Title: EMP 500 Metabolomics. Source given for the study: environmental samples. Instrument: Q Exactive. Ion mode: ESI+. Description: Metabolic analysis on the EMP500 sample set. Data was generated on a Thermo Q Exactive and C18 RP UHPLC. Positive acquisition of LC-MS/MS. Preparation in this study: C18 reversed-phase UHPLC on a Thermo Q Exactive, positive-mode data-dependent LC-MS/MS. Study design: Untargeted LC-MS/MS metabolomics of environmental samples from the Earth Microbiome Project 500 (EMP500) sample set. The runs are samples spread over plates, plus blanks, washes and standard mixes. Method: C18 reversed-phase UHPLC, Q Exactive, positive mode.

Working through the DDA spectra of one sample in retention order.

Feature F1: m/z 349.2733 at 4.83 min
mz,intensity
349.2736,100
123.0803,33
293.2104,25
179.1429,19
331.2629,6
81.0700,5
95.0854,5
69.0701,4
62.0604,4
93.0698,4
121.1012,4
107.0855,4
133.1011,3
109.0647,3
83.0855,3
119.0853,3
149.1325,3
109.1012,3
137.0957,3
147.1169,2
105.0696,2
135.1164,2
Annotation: Assigned ions: 331.2629 C22H35O2+, 293.2104 C18H29O3+, 179.1429 C12H19O+, 123.0803 C8H11O+. Composition C22H37O3+; not identified further. (p = 1.00)

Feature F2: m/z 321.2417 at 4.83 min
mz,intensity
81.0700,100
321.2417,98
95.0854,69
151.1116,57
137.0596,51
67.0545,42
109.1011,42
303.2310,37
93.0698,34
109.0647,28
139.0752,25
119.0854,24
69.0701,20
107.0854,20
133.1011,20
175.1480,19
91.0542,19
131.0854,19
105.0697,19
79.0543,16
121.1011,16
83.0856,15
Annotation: Fragment formulas: 151.1116 C10H15O+, 137.0596 C8H9O2+, 95.0854 C7H11+, 81.0700 C6H9+. Composition C20H33O3+; not identified further. (p = 1.00)

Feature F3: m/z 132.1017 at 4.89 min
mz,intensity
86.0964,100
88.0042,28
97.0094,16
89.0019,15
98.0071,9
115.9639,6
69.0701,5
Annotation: Fragment formulas: 86.0964 C5H12N+, 69.0701 C5H9+. C6H14NO2+; most likely C6H13NO2 as [M+H]+. No structure assigned. (p = 1.00).
Structure candidates for C6H13NO2 [M+H]+, most likely first: Leucine, CC(C)CC(N)C(=O)O 0.13; Isoleucine, CCC(C)C(N)C(=O)O 0.06; Norleucine, CCCCC(N)C(=O)O 0.04; other 0.77

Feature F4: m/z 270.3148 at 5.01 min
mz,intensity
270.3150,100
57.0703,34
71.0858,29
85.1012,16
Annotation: Fragments: 85.1012 C6H13+, 71.0858 C5H11+, 57.0703 C4H9+. Composition C18H40N+; not identified further. (p = 1.00)

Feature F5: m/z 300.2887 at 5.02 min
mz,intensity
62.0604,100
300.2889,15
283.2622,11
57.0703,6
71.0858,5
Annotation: Peaks explained: 283.2622 C18H35O2+, 62.0604 C2H8NO+, 57.0703 C4H9+. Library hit: Palmitoylethanolamide; C18H37NO2; [M+H]+; CCCCCCCCCCCCCCCC(=O)NCCO. In shorthand, NAE 16:0. Chain isomers are possible.

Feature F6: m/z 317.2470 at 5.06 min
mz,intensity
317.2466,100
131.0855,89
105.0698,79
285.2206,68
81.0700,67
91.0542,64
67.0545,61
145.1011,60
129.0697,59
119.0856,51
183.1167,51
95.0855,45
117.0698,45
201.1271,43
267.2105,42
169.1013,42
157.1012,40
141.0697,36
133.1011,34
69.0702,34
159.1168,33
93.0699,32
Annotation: Peaks explained: 285.2206 C20H29O+, 131.0855 C10H11+, 105.0698 C8H9+. Composition C21H33O2+; not identified further. (p = 1.00)

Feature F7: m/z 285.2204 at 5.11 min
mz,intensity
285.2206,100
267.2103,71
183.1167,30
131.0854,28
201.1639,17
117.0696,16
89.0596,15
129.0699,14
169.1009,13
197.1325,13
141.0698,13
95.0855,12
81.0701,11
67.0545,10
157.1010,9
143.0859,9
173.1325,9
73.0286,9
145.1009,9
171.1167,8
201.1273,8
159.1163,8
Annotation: Peaks explained: 267.2103 C20H27+, 183.1167 C14H15+. Composition C20H29O+; not identified further. (p = 1.00) Co-elutes with F6, which gives this ion as a fragment: possibly formed in the source.

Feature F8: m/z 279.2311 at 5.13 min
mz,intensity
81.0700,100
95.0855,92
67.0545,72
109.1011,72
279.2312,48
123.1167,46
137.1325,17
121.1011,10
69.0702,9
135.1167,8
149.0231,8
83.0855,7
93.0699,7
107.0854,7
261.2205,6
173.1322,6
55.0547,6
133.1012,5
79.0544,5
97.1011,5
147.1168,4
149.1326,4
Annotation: Assigned ions: 137.1325 C10H17+, 123.1167 C9H15+, 109.1011 C8H13+, 95.0855 C7H11+, 81.0700 C6H9+, 67.0545 C5H7+. Composition C18H31O2+; not identified further. (p = 1.00)

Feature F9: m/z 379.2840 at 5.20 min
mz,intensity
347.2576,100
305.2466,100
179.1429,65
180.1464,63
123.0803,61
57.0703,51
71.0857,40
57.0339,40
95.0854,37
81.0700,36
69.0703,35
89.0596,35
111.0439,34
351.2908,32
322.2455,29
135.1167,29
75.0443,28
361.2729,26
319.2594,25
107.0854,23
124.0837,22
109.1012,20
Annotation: Best ion formula, uncertain: C23H39O4+. (p = 0.70)

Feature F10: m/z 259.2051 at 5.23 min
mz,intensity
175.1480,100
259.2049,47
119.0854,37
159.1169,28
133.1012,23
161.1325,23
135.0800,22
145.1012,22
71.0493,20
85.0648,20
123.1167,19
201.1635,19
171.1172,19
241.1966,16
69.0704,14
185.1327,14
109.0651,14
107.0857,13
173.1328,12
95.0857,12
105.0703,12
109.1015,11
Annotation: Fragment formulas: 175.1480 C13H19+, 159.1169 C12H15+, 119.0854 C9H11+. Composition C18H27O+; not identified further. (p = 1.00)

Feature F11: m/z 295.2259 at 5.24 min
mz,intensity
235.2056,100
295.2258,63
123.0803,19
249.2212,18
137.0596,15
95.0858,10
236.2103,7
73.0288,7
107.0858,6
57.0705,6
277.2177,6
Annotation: Main product ions: 249.2212 C17H29O+, 235.2056 C16H27O+, 123.0803 C8H11O+. Composition C18H31O3+; not identified further. (p = 0.99)

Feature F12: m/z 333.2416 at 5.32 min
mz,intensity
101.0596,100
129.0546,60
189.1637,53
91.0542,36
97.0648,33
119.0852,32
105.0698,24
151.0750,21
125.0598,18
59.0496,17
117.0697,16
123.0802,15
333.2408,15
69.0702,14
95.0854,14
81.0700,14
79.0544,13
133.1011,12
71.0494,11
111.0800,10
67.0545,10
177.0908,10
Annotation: Composition C21H33O3+; not identified further. (p = 1.00)
